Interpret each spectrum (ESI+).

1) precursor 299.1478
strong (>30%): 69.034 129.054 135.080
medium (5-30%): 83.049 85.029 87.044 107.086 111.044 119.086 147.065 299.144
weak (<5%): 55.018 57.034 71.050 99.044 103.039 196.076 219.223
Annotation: Ion C15H23O6+, likely [M+H]+ of C15H22O6; structure open. Confidence 0.98. Elutes at 17.7 min.
Chance of each structure for C15H22O6 [M+H]+: Cc1ccc(C2OCC(O)C(C(O)C(O)CO)O2)cc1C, p=0.14; Cc1ccc(C2OC(CO)C(O)C(C(O)CO)O2)cc1C, p=0.11; Cc1ccc(C2OCC(O)C(C(O)C(O)CO)O2)c(C)c1, p=0.05; something else, p=0.70
Assigned peaks: 69.034: C4H5O+; 83.049: C5H7O+; 85.029: C4H5O2+; 87.044: C4H7O2+; 99.044: C5H7O2+; 107.086: C8H11+; 111.044: C6H7O2+; 119.086: C9H11+; 129.054: C6H9O3+; 135.080: C9H11O+; 147.065: C6H11O4+

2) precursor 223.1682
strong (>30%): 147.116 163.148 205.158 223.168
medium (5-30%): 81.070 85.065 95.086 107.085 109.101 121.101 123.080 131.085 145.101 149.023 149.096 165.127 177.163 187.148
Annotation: Composition C14H23O2+; not identified further. Confidence 1.00. Elutes at 16.4 min.
Assigned peaks: 81.070: C6H9+; 85.065: C5H9O+; 95.086: C7H11+; 107.085: C8H11+; 109.101: C8H13+; 121.101: C9H13+; 123.080: C8H11O+; 145.101: C11H13+; 147.116: C11H15+; 149.096: C10H13O+; 163.148: C12H19+; 165.127: C11H17O+; 177.163: C13H21+; 187.148: C14H19+; 205.158: C14H21O+; 223.168: C14H23O2+ precursor

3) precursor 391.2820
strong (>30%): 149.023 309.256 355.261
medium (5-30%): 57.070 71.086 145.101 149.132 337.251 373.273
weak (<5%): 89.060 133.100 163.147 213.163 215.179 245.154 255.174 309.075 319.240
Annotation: Formula C24H38O4, ion [M+H]+. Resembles 12-Ketolithocholic acid (CC(CCC(=O)O)C1CCC2C3CCC4CC(O)CCC4(C)C3CC(=O)C12C) but not peak for peak; possibly an isomer. Belongs to Lipids and lipid-like molecules > Steroids and steroid derivatives. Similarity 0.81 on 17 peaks. Elutes at 17.4 min.
Assigned peaks: 133.100: C10H13+; 145.101: C11H13+; 149.023: C8H5O3+; 149.132: C11H17+; 215.179: C16H23+; 245.154: C16H21O2+; 309.256: C23H33+; 337.251: C24H33O+; 355.261: C24H35O2+; 373.273: C24H37O3+

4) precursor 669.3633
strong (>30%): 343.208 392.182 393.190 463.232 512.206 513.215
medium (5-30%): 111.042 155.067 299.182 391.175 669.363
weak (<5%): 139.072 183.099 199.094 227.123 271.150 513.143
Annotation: Unassigned. Elutes at 17.5 min.

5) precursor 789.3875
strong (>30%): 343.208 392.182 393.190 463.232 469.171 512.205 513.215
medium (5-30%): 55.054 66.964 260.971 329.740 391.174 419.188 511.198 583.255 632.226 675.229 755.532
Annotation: Unknown. Elutes at 16.5 min.

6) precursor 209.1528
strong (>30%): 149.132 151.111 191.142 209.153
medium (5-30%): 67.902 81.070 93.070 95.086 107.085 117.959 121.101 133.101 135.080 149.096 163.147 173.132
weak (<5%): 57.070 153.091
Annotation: Composition C13H21O2+; not identified further. Confidence 1.00. Elutes at 15.5 min.
Assigned peaks: 57.070: C4H9+; 81.070: C6H9+; 93.070: C7H9+; 95.086: C7H11+; 107.085: C8H11+; 121.101: C9H13+; 133.101: C10H13+; 135.080: C9H11O+; 149.096: C10H13O+; 149.132: C11H17+; 151.111: C10H15O+; 153.091: C9H13O2+; 163.147: C12H19+; 173.132: C13H17+; 191.142: C13H19O+; 209.153: C13H21O2+ precursor

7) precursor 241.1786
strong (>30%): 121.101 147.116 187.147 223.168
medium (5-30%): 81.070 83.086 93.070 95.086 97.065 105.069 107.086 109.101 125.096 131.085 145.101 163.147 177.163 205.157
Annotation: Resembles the [M+H]+ spectrum of FA 18:2;O (m/z 297.2424); the precursor differs by -C4H8. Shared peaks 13, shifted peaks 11. Ion C14H25O3+, neutral C14H24O3. Likely change: C4H8 fewer (shorter chain). Treat the relationship as a lead only. Elutes at 16.8 min.
Assigned peaks: 81.070: C6H9+; 83.086: C6H11+; 93.070: C7H9+; 95.086: C7H11+; 97.065: C6H9O+; 105.069: C8H9+; 107.086: C8H11+; 109.101: C8H13+; 121.101: C9H13+; 125.096: C8H13O+; 131.085: C10H11+; 145.101: C11H13+; 147.116: C11H15+; 163.147: C12H19+; 177.163: C13H21+; 187.147: C14H19+; 223.168: C14H23O2+

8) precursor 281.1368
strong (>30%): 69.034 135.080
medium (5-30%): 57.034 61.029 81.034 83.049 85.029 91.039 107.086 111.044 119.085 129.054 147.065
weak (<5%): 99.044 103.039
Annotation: Composition C15H21O5+; not identified further. Confidence 1.00. Elutes at 17.7 min.
Chance of each structure for C15H22O6 [M+H-H2O]+: Cc1ccc(C2OC(CO)C(O)C(C(O)CO)O2)cc1C, p=0.27; Cc1ccc(C2OCC(O)C(C(O)C(O)CO)O2)cc1C, p=0.09; Cc1ccc(C2OCC(O)C(C(O)C(O)CO)O2)c(C)c1, p=0.07; something else, p=0.57
Assigned peaks: 57.034: C3H5O+; 61.029: C2H5O2+; 69.034: C4H5O+; 81.034: C5H5O+; 83.049: C5H7O+; 85.029: C4H5O2+; 91.039: C3H7O3+; 107.086: C8H11+; 111.044: C6H7O2+; 119.085: C9H11+; 129.054: C6H9O3+; 135.080: C9H11O+; 147.065: C6H11O4+

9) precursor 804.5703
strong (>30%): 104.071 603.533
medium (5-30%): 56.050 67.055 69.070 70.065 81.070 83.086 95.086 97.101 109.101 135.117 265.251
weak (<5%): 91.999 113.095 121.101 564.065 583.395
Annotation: Ion C43H83NO10P+, likely [M+H]+ of C43H82NO10P; structure open. Class: Glycerophospholipids. Confidence 0.91. Elutes at 17.0 min.
Chance of each structure: CCCCCCCCC=CCCCCCCCC(=O)OCC(COP(=O)(O)OCC(N)(CO)CO)OC(=O)CCCCCCCC=CCCCCCCCC as [M+H]+, p=0.30; CCCCCCCCC=CCCCCCCCC(=O)OCC(COP(=O)(O)OCC(C)C(=O)O)OC(=O)CCCCCCCC=CCCCCCCCC as [M+NH4]+, p=0.05; something else, p=0.65
Assigned peaks: 56.050: C3H6N+; 67.055: C5H7+; 69.070: C5H9+; 70.065: C4H8N+; 81.070: C6H9+; 83.086: C6H11+; 95.086: C7H11+; 97.101: C7H13+; 104.071: C4H10NO2+; 109.101: C8H13+; 121.101: C9H13+; 135.117: C10H15+; 583.395: C29H60O9P+; 603.533: C39H71O4+

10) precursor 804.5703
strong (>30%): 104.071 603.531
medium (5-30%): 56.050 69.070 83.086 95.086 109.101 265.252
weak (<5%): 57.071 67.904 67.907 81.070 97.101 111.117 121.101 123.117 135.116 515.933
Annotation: Ion C43H83NO10P+, likely [M+H]+ of C43H82NO10P; structure open. Class: Glycerophospholipids. Confidence 0.92. Elutes at 17.6 min.
Chance of each structure: CCCCCCCCC=CCCCCCCCC(=O)OCC(COP(=O)(O)OCC(N)(CO)CO)OC(=O)CCCCCCCC=CCCCCCCCC as [M+H]+, p=0.30; CCCCCCCCC=CCCCCCCCC(=O)OCC(COP(=O)(O)OCC(C)C(=O)O)OC(=O)CCCCCCCC=CCCCCCCCC as [M+NH4]+, p=0.05; something else, p=0.65
Assigned peaks: 56.050: C3H6N+; 69.070: C5H9+; 83.086: C6H11+; 95.086: C7H11+; 97.101: C7H13+; 104.071: C4H10NO2+; 109.101: C8H13+; 123.117: C9H15+; 135.116: C10H15+; 265.252: C18H33O+

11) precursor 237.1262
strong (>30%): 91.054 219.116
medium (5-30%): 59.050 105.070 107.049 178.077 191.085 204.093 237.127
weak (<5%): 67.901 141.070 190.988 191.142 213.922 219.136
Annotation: Composition C17H17O+; not identified further. Confidence 1.00. Elutes at 16.9 min.
Assigned peaks: 59.050: C3H7O+; 91.054: C7H7+; 105.070: C8H9+; 107.049: C7H7O+; 191.085: C15H11+; 219.116: C17H15+; 237.127: C17H17O+ precursor

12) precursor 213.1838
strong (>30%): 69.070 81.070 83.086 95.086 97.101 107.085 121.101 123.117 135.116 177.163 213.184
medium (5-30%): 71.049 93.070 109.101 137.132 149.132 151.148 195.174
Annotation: Ion C13H25O2+, likely [M+H]+ of C13H24O2; structure open. Confidence 0.89. Elutes at 17.6 min.
Assigned peaks: 69.070: C5H9+; 71.049: C4H7O+; 81.070: C6H9+; 83.086: C6H11+; 93.070: C7H9+; 95.086: C7H11+; 97.101: C7H13+; 107.085: C8H11+; 109.101: C8H13+; 123.117: C9H15+; 135.116: C10H15+; 137.132: C10H17+; 149.132: C11H17+; 151.148: C11H19+; 177.163: C13H21+; 195.174: C13H23O+; 213.184: C13H25O2+ precursor

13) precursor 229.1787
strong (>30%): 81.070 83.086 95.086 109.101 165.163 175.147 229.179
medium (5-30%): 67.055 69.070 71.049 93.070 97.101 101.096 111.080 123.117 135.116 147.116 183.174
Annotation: Level 3: related to the [M+H-H2O]+ ion of Dodecanedioic acid, O=C(O)CCCCCCCCCCC(=O)O, with +CH4 (+16.0313 Da). (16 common, 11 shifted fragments) That gives C13H25O3+. The link is tentative. Elutes at 16.7 min.
Assigned peaks: 67.055: C5H7+; 69.070: C5H9+; 71.049: C4H7O+; 81.070: C6H9+; 83.086: C6H11+; 93.070: C7H9+; 95.086: C7H11+; 97.101: C7H13+; 101.096: C6H13O+; 109.101: C8H13+; 111.080: C7H11O+; 123.117: C9H15+; 135.116: C10H15+; 147.116: C11H15+; 165.163: C12H21+; 175.147: C13H19+; 183.174: C12H23O+; 229.179: C13H25O3+ precursor

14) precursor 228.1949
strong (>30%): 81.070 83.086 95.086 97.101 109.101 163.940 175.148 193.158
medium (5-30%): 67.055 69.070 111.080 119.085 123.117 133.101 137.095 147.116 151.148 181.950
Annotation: Composition C13H26NO2+; not identified further. Class: Fatty Acyls. Confidence 1.00. Elutes at 15.4 min.
Assigned peaks: 67.055: C5H7+; 69.070: C5H9+; 81.070: C6H9+; 83.086: C6H11+; 95.086: C7H11+; 97.101: C7H13+; 109.101: C8H13+; 111.080: C7H11O+; 119.085: C9H11+; 123.117: C9H15+; 133.101: C10H13+; 147.116: C11H15+; 151.148: C11H19+; 175.148: C13H19+; 193.158: C13H21O+

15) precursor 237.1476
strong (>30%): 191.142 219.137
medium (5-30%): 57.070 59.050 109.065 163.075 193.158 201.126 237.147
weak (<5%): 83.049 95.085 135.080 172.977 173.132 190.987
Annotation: Composition C14H21O3+; not identified further. Confidence 1.00. Elutes at 16.3 min.
Assigned peaks: 57.070: C4H9+; 59.050: C3H7O+; 109.065: C7H9O+; 163.075: C10H11O2+; 173.132: C13H17+; 191.142: C13H19O+; 193.158: C13H21O+; 201.126: C14H17O+; 219.137: C14H19O2+; 237.147: C14H21O3+ precursor

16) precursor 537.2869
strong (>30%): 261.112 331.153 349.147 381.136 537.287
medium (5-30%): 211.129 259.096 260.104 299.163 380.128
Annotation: Not annotated. Elutes at 17.8 min.

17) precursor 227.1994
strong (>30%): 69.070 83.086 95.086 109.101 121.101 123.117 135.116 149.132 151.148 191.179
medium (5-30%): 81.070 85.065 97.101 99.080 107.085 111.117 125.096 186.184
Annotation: Ion C14H27O2+, likely [M+H]+ of C14H26O2; structure open. Confidence 0.95. Elutes at 18.1 min.
Assigned peaks: 69.070: C5H9+; 81.070: C6H9+; 83.086: C6H11+; 85.065: C5H9O+; 95.086: C7H11+; 97.101: C7H13+; 99.080: C6H11O+; 107.085: C8H11+; 109.101: C8H13+; 111.117: C8H15+; 121.101: C9H13+; 123.117: C9H15+; 125.096: C8H13O+; 149.132: C11H17+; 151.148: C11H19+; 191.179: C14H23+

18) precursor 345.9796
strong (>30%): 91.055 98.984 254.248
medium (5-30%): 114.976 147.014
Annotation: Unknown. Elutes at 17.1 min.

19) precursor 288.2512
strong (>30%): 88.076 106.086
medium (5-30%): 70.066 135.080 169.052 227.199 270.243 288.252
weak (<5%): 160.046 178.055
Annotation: Level 2: Lauryl diethanolamide | C16H33NO3 | [M+H]+ | CCCCCCCCCCCC(=O)N(CCO)CCO Branching and double-bond position are not determined by this spectrum. Compound class: Lipids and lipid-like molecules / Fatty Acyls. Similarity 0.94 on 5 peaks. Elutes at 17.8 min.
Assigned peaks: 70.066: C4H8N+; 88.076: C4H10NO+; 106.086: C4H12NO2+; 270.243: C16H32NO2+; 288.252: C16H34NO3+ precursor

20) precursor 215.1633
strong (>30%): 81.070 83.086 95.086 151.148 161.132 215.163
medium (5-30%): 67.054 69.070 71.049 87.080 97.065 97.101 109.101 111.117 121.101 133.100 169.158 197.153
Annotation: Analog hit: Dodecanedioic acid | O=C(O)CCCCCCCCCCC(=O)O | [M+H-H2O]+ | delta +2.0157 | +H2. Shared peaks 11, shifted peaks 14. That gives C12H23O3+. Probably two more hydrogens (a reduced form); the site is not known. Treat the relationship as a lead only. Elutes at 15.6 min.
Assigned peaks: 67.054: C5H7+; 69.070: C5H9+; 71.049: C4H7O+; 81.070: C6H9+; 83.086: C6H11+; 87.080: C5H11O+; 95.086: C7H11+; 97.065: C6H9O+; 97.101: C7H13+; 109.101: C8H13+; 111.117: C8H15+; 121.101: C9H13+; 133.100: C10H13+; 151.148: C11H19+; 161.132: C12H17+; 169.158: C11H21O+; 215.163: C12H23O3+ precursor

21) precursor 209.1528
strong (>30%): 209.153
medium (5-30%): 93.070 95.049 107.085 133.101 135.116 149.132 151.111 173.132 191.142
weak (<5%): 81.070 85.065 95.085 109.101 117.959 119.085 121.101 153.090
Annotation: Composition C13H21O2+; not identified further. Confidence 1.00. Elutes at 16.1 min.
Assigned peaks: 81.070: C6H9+; 85.065: C5H9O+; 93.070: C7H9+; 95.049: C6H7O+; 95.085: C7H11+; 107.085: C8H11+; 109.101: C8H13+; 119.085: C9H11+; 121.101: C9H13+; 133.101: C10H13+; 135.116: C10H15+; 149.132: C11H17+; 151.111: C10H15O+; 153.090: C9H13O2+; 173.132: C13H17+; 191.142: C13H19O+; 209.153: C13H21O2+ precursor

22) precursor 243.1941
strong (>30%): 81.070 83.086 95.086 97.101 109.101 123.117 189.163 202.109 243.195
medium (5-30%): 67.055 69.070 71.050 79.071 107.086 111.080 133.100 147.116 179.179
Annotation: Ion C14H27O3+, likely [M+H]+ of C14H26O3; structure open. Confidence 0.89. Elutes at 17.8 min.
Chance of each structure for C14H26O3 [M+H]+: 13-keto myristic acid, CC(=O)CCCCCCCCCCCC(=O)O, p=0.12; something else, p=0.88
Assigned peaks: 67.055: C5H7+; 69.070: C5H9+; 71.050: C4H7O+; 81.070: C6H9+; 83.086: C6H11+; 95.086: C7H11+; 97.101: C7H13+; 107.086: C8H11+; 109.101: C8H13+; 111.080: C7H11O+; 123.117: C9H15+; 133.100: C10H13+; 179.179: C13H23+; 189.163: C14H21+; 243.195: C14H27O3+ precursor

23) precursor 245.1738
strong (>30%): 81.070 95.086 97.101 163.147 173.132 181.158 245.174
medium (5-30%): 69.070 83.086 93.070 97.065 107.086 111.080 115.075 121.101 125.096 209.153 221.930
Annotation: Tentative: Brassylic acid (C13H24O4, [M+H]+), O=C(O)CCCCCCCCCCCC(=O)O, or a close isomer. Shorthand FA 13:1;O2. Branching and double-bond position are not determined by this spectrum. Class: Lipids and lipid-like molecules / Fatty Acyls. Elutes at 16.0 min.
Assigned peaks: 69.070: C5H9+; 81.070: C6H9+; 83.086: C6H11+; 93.070: C7H9+; 95.086: C7H11+; 97.065: C6H9O+; 97.101: C7H13+; 107.086: C8H11+; 111.080: C7H11O+; 115.075: C6H11O2+; 121.101: C9H13+; 125.096: C8H13O+; 163.147: C12H19+; 173.132: C13H17+; 181.158: C12H21O+; 209.153: C13H21O2+; 245.174: C13H25O4+ precursor

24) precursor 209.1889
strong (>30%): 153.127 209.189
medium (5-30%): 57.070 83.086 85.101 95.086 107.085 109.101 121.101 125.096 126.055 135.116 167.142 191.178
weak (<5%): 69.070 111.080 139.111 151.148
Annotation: Composition C14H25O+; not identified further. Confidence 1.00. Elutes at 17.2 min.
Chance of each structure for C14H26O2 [M+H-H2O]+: 2,4,7,9-Tetramethyl-5-decyne-4,7-diol, CC(C)CC(C)(O)C#CC(C)(O)CC(C)C, p=0.30; something else, p=0.70
Assigned peaks: 57.070: C4H9+; 69.070: C5H9+; 83.086: C6H11+; 85.101: C6H13+; 95.086: C7H11+; 107.085: C8H11+; 109.101: C8H13+; 111.080: C7H11O+; 121.101: C9H13+; 125.096: C8H13O+; 135.116: C10H15+; 139.111: C9H15O+; 151.148: C11H19+; 153.127: C10H17O+; 167.142: C11H19O+; 209.189: C14H25O+ precursor

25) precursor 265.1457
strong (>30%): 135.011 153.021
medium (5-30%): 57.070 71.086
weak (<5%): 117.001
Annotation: Ion C12H25O4S+, likely [M+H]+ of C12H24O4S; structure open. Confidence 0.97. Elutes at 15.5 min.
Assigned peaks: 57.070: C4H9+; 71.086: C5H11+; 135.011: C4H7O3S+; 153.021: C4H9O4S+

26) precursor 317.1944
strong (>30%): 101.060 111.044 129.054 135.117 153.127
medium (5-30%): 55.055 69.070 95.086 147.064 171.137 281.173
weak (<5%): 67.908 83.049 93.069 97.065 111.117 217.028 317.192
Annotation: Ion C16H29O6+, likely [M+H]+ of C16H28O6; structure open. Confidence 0.96. Elutes at 15.8 min.
Assigned peaks: 55.055: C4H7+; 69.070: C5H9+; 83.049: C5H7O+; 95.086: C7H11+; 97.065: C6H9O+; 101.060: C5H9O2+; 111.044: C6H7O2+; 129.054: C6H9O3+; 135.117: C10H15+; 147.064: C6H11O4+; 153.127: C10H17O+; 171.137: C10H19O2+; 317.192: C16H29O6+ precursor

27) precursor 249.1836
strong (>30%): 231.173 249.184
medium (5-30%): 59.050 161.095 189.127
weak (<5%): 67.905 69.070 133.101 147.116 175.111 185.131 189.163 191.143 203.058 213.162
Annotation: Ion C16H25O2+, likely [M+H]+ of C16H24O2; structure open. Confidence 0.96. Elutes at 16.8 min.
Chance of each structure for C16H24O2 [M+H]+: CC1=C2CC3CC(CO)C(C)C2(CC1=O)C3(C)C, p=0.13; CCCC1CCC2=C(CCC3(C)C2=CCC3O)O1, p=0.08; CC1(C)CCCC2(C)C1=CC(=O)C1(C)OCCC21, p=0.04; something else, p=0.75
Assigned peaks: 59.050: C3H7O+; 161.095: C11H13O+; 189.127: C13H17O+; 231.173: C16H23O+; 249.184: C16H25O2+ precursor

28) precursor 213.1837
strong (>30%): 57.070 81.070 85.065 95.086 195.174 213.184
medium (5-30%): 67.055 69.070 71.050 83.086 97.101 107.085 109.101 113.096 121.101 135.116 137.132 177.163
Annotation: Ion C13H25O2+, likely [M+H]+ of C13H24O2; structure open. Confidence 0.90. Elutes at 18.1 min.
Chance of each structure for C13H24O2 [M+H]+: CCCCC(=O)CCCCCCC(C)=O (in silico), p=0.07; something else, p=0.93
Assigned peaks: 57.070: C4H9+; 67.055: C5H7+; 69.070: C5H9+; 71.050: C4H7O+; 81.070: C6H9+; 83.086: C6H11+; 85.065: C5H9O+; 95.086: C7H11+; 97.101: C7H13+; 107.085: C8H11+; 109.101: C8H13+; 113.096: C7H13O+; 135.116: C10H15+; 137.132: C10H17+; 177.163: C13H21+; 195.174: C13H23O+; 213.184: C13H25O2+ precursor

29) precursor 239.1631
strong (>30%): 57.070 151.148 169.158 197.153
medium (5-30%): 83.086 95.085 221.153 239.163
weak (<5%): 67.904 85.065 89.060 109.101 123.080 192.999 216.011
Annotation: Composition C14H23O3+; not identified further. Confidence 1.00. Elutes at 16.5 min.
Assigned peaks: 57.070: C4H9+; 83.086: C6H11+; 95.085: C7H11+; 151.148: C11H19+; 169.158: C11H21O+; 197.153: C12H21O2+; 221.153: C14H21O2+; 239.163: C14H23O3+ precursor

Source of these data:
Sample origin: Polaribacter dokdonensis
Instrument: Q Exactive Plus
Preparation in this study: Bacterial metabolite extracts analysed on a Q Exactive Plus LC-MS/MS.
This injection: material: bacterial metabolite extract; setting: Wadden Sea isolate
Dataset: microbeMASST submission MPI Bremen
Keywords: Bacteria, Metabolite extract
MassIVE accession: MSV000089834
